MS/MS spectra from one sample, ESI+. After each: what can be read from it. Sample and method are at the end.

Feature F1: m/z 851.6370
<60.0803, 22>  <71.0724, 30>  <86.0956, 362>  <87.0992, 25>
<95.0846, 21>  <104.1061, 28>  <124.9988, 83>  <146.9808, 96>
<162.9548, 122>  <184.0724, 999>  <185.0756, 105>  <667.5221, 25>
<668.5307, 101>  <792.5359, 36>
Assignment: [M+K]+ of SM 42:2;O2, C47H93N2O6P. This ion alone may not settle the call. Observed at 15.8 min.
Peaks: 86.0956: C5H12N+ | 162.9548: C2H5KO4P+

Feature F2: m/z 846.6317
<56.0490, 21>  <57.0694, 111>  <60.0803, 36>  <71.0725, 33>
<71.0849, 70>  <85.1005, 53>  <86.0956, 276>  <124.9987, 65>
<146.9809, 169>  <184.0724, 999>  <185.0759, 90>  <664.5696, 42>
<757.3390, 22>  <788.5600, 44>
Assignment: Composition C48H90NNaO7P+; not identified further. Class: Glycerophospholipids. This ion alone may not settle the call. Observed at 16.4 min.
Peaks: 57.0694: C4H9+ | 71.0849: C5H11+ | 85.1005: C6H13+ | 86.0956: C5H12N+ | 146.9809: C2H5NaO4P+ | 664.5696: C39H80NNaO3P+ loss of C9H10O4

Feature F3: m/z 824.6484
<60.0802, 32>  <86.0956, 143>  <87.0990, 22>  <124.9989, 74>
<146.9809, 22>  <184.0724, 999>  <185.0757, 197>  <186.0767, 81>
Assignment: [M+H]+ of PC O-40:4, C48H90NO7P. Observed at 16.4 min.
Peaks: 86.0956: C5H12N+ | 124.9989: C2H6O4P+ | 184.0724: C5H15NO4P+

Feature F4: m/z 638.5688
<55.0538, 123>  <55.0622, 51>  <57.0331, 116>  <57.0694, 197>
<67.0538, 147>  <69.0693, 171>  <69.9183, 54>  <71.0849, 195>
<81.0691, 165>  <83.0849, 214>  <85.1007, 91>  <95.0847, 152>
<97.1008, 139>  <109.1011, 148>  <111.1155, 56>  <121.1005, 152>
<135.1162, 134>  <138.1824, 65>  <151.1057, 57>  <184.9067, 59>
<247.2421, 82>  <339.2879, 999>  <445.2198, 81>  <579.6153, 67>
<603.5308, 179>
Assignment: DG 18:1_18:1, C39H72O5, [M+NH4]+; diacylglycerol by its class-specific fragments. Observed at 16.4 min.
Peaks: 55.0538: C4H7+ | 57.0331: C3H5O+ | 57.0694: C4H9+ | 67.0538: C5H7+ | 69.0693: C5H9+ | 71.0849: C5H11+ | 81.0691: C6H9+ | 83.0849: C6H11+ | 85.1007: C6H13+ | 95.0847: C7H11+ | 97.1008: C7H13+ | 109.1011: C8H13+ | 111.1155: C8H15+ | 121.1005: C9H13+ | 135.1162: C10H15+ | 339.2879: C21H39O3+ | 603.5308: C39H71O4+ loss of H2O + NH3

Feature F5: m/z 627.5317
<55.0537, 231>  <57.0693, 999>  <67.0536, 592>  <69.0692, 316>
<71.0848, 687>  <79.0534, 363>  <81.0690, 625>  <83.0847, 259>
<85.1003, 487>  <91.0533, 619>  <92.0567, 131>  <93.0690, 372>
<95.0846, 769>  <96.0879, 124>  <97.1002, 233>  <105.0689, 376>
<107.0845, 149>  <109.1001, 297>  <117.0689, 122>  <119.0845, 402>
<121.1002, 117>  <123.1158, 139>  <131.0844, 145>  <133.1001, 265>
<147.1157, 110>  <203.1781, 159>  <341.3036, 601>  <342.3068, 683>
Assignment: Precursor ion composition C41H71O4+; no structure assigned. Observed at 15.1 min.
Peaks: 55.0537: C4H7+ | 57.0693: C4H9+ | 67.0536: C5H7+ | 69.0692: C5H9+ | 71.0848: C5H11+ | 79.0534: C6H7+ | 81.0690: C6H9+ | 83.0847: C6H11+ | 85.1003: C6H13+ | 91.0533: C7H7+ | 93.0690: C7H9+ | 95.0846: C7H11+ | 97.1002: C7H13+ | 105.0689: C8H9+ | 107.0845: C8H11+ | 109.1001: C8H13+ | 117.0689: C9H9+ | 119.0845: C9H11+ | 121.1002: C9H13+ | 123.1158: C9H15+ | 131.0844: C10H11+ | 133.1001: C10H13+ | 147.1157: C11H15+ | 203.1781: C15H23+ | 341.3036: C21H41O3+

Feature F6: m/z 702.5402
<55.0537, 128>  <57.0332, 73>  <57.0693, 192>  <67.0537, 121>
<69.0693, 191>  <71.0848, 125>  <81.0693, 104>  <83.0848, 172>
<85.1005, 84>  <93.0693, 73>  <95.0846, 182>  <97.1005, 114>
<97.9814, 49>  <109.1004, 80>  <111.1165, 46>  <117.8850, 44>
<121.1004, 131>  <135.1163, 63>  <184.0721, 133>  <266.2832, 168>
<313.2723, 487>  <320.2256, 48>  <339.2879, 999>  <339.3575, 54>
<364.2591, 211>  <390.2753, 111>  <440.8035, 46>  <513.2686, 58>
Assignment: Composition C39H77NO7P+; not identified further. Observed at 15.7 min.
Peaks: 55.0537: C4H7+ | 57.0332: C3H5O+ | 57.0693: C4H9+ | 67.0537: C5H7+ | 69.0693: C5H9+ | 71.0848: C5H11+ | 81.0693: C6H9+ | 83.0848: C6H11+ | 85.1005: C6H13+ | 93.0693: C7H9+ | 95.0846: C7H11+ | 97.1005: C7H13+ | 109.1004: C8H13+ | 111.1165: C8H15+ | 121.1004: C9H13+ | 135.1163: C10H15+ | 184.0721: C5H15NO4P+ | 313.2723: C19H37O3+ | 339.2879: C21H39O3+ | 364.2591: C18H39NO4P+

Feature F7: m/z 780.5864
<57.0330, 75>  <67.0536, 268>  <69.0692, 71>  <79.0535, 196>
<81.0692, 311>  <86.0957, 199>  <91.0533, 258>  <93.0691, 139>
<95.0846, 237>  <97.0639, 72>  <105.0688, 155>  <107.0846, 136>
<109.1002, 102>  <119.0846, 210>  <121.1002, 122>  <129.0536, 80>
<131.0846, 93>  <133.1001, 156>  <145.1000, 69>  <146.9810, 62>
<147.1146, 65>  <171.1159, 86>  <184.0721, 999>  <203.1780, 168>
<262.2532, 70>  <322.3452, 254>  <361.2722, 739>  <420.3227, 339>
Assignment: Composition C45H83NO7P+; not identified further. Observed at 15.5 min.
Peaks: 57.0330: C3H5O+ | 67.0536: C5H7+ | 69.0692: C5H9+ | 79.0535: C6H7+ | 81.0692: C6H9+ | 86.0957: C5H12N+ | 91.0533: C7H7+ | 93.0691: C7H9+ | 95.0846: C7H11+ | 97.0639: C6H9O+ | 105.0688: C8H9+ | 107.0846: C8H11+ | 109.1002: C8H13+ | 119.0846: C9H11+ | 121.1002: C9H13+ | 129.0536: C6H9O3+ | 131.0846: C10H11+ | 133.1001: C10H13+ | 145.1000: C11H13+ | 171.1159: C13H15+ | 184.0721: C5H15NO4P+ | 203.1780: C15H23+ | 322.3452: C22H44N+ | 420.3227: C29H42NO+

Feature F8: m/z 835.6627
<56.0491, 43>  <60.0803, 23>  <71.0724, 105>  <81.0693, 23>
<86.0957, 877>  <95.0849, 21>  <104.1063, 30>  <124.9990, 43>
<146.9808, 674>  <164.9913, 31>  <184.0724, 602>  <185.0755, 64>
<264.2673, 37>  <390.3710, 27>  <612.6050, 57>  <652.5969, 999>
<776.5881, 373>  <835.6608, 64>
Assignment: C47H93N2NaO6P+; most likely C47H93N2O6P as [M+Na]+. No structure assigned. Class: Sphingolipids. Observed at 15.8 min.
Peaks: 56.0491: C3H6N+ | 86.0957: C5H12N+ | 146.9808: C2H5NaO4P+ | 612.6050: C42H78NO+ | 776.5881: C44H84NNaO6P+ loss of C3H9N | 835.6608: precursor

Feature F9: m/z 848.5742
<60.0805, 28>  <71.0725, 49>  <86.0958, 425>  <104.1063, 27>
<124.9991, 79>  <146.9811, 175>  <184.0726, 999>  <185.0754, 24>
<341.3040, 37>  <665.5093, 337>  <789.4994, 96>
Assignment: C48H83NO9P+; most likely C48H82NO9P as [M+H]+. No structure assigned. Class: Glycerophospholipids. Observed at 16.0 min.
Peaks: 86.0958: C5H12N+ | 124.9991: C2H6O4P+ | 184.0726: C5H15NO4P+ | 665.5093: C43H69O5+ loss of C5H14NO4P | 789.4994: C45H74O9P+ loss of C3H9N

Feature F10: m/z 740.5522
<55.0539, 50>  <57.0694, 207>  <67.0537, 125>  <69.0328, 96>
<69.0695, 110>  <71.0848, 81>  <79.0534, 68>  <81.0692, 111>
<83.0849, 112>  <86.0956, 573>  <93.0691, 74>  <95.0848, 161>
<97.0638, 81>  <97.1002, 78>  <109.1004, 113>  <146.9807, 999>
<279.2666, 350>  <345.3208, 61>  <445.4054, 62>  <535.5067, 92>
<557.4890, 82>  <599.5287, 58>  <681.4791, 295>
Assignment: C40H80NNaO7P+; most likely C40H80NO7P as [M+Na]+. No structure assigned. Class: Glycerophospholipids. Observed at 15.2 min.
Peaks: 55.0539: C4H7+ | 57.0694: C4H9+ | 67.0537: C5H7+ | 69.0328: C4H5O+ | 69.0695: C5H9+ | 71.0848: C5H11+ | 79.0534: C6H7+ | 81.0692: C6H9+ | 83.0849: C6H11+ | 86.0956: C5H12N+ | 93.0691: C7H9+ | 95.0848: C7H11+ | 97.0638: C6H9O+ | 97.1002: C7H13+ | 109.1004: C8H13+ | 146.9807: C2H5NaO4P+ | 279.2666: C19H35O+ | 557.4890: C37H65O3+ loss of C3H15NNaO4P | 681.4791: C37H71NaO7P+ loss of C3H9N

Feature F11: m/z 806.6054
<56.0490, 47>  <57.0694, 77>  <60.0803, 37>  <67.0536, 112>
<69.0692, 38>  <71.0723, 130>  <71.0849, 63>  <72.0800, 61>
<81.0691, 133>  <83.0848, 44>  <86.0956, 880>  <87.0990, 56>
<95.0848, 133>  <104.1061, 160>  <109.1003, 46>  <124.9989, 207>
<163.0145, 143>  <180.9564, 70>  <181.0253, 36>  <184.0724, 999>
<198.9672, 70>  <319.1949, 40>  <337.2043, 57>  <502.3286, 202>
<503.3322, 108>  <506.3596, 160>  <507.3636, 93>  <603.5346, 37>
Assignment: Formula only (level 4): ion C47H85NO7P+; adduct uncertain. Observed at 15.3 min.
Peaks: 56.0490: C3H6N+ | 57.0694: C4H9+ | 67.0536: C5H7+ | 71.0849: C5H11+ | 72.0800: C4H10N+ | 81.0691: C6H9+ | 83.0848: C6H11+ | 86.0956: C5H12N+ | 95.0848: C7H11+ | 104.1061: C5H14NO+ | 109.1003: C8H13+ | 124.9989: C2H6O4P+ | 163.0145: C5H8O4P+ | 184.0724: C5H15NO4P+

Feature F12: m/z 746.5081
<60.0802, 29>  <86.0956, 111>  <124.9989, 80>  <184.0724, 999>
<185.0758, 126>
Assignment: Level 4: C43H73NO7P+. Observed at 15.1 min.
Peaks: 86.0956: C5H12N+ | 124.9989: C2H6O4P+ | 184.0724: C5H15NO4P+

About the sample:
Species: Homo sapiens
MS platform: Orbitrap Fusion Lumos
Extract: cold ethanol protein precipitation
Material: plasma (NIST RM 8231 suite)
Method: C18 HSS T3, positive mode
Group: suite 3 material A
Title: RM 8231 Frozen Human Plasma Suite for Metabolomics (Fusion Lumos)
